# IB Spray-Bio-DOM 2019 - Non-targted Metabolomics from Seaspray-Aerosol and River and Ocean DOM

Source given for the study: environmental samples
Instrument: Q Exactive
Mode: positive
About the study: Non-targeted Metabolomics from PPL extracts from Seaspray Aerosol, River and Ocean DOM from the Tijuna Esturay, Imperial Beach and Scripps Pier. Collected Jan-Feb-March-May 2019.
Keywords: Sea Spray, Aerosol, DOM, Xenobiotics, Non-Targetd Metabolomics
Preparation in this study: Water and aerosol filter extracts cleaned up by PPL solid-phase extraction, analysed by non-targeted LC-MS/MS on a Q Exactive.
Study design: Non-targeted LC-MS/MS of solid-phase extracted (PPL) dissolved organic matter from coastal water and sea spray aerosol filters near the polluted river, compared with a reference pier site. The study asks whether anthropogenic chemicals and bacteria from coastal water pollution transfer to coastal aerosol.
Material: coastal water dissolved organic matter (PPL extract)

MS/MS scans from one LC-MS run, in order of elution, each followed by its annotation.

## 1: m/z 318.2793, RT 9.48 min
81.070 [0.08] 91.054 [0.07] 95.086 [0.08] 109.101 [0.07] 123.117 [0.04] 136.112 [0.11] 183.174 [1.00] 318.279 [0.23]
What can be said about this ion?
Assigned ions: 183.174 C12H23O+, 136.112 C9H14N+, 109.101 C8H13+, 95.086 C7H11+, 91.054 C7H7+, 81.070 C6H9+. The ion is C21H36NO+. Confidence 0.99.

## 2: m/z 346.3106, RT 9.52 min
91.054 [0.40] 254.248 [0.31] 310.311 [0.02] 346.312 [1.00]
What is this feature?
Fragments: 254.248 C16H32NO+, 91.054 C7H7+. C23H40NO+; most likely C23H40NO as [M]+. No structure assigned. Class: Benzene and substituted derivatives. Confidence 0.89.
Chance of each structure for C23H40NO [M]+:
  CC(=O)CCCCCCCCCCCC[N+](C)(C)Cc1ccccc1, p=6%
  CCCCCCCCCCCC(=O)CC[N+](C)(C)Cc1ccccc1 (in silico), p=4%
  CCCCCCCCC(=O)CCCCC[N+](C)(C)Cc1ccccc1 (in silico), p=3%
  none of these, p=87%

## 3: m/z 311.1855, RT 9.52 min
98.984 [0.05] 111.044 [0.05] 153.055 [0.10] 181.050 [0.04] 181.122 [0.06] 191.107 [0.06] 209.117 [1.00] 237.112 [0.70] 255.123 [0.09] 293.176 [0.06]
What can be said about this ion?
Peaks explained: 255.123 C13H19O5+, 237.112 C13H17O4+, 209.117 C12H17O3+, 191.107 C12H15O2+, 181.122 C11H17O2+, 153.055 C8H9O3+. Tentative composition C17H27O5+. Confidence 0.83.

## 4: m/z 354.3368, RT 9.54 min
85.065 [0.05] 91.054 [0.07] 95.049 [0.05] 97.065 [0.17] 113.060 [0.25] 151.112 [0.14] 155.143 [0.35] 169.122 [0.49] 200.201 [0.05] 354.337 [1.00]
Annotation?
Peaks explained: 169.122 C10H17O2+, 155.143 C10H19O+, 113.060 C6H9O2+, 97.065 C6H9O+. Tentative composition C22H44NO2+. Confidence 0.80.

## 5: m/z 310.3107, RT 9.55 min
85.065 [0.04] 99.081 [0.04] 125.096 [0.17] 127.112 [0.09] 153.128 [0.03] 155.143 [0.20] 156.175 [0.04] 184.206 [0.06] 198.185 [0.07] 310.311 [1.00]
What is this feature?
Main product ions: 198.185 C12H24NO+, 155.143 C10H19O+, 127.112 C8H15O+, 125.096 C8H13O+. C20H40NO+; most likely C20H40NO as [M]+. No structure assigned. Confidence 0.85.

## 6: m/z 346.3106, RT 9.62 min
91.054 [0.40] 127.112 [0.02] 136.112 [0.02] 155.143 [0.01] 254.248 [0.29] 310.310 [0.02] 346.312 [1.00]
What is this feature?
Assigned ions: 254.248 C16H32NO+, 91.054 C7H7+. C23H40NO+; most likely C23H40NO as [M]+. No structure assigned. Class: Benzene and substituted derivatives. Confidence 0.89.
Chance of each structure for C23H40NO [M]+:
  CC(=O)CCCCCCCCCCCC[N+](C)(C)Cc1ccccc1, p=6%
  CCCCCCCCCCCC(=O)CC[N+](C)(C)Cc1ccccc1 (in silico), p=4%
  CCCCCCCCC(=O)CCCCC[N+](C)(C)Cc1ccccc1 (in silico), p=3%
  none of these, p=87%

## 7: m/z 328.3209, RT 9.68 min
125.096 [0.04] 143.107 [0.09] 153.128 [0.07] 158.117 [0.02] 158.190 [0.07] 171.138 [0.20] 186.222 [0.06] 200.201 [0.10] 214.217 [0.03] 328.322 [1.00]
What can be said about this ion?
Assigned ions: 200.201 C12H26NO+, 171.138 C10H19O2+, 143.107 C8H15O2+. The ion is C20H42NO2+. Confidence 0.99.

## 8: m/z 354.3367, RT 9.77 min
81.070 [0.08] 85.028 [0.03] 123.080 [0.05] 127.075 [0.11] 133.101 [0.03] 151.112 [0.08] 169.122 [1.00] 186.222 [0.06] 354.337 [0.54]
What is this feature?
Fragment formulas: 169.122 C10H17O2+, 127.075 C7H11O2+, 81.070 C6H9+. The ion is C22H44NO2+. Confidence 0.99.
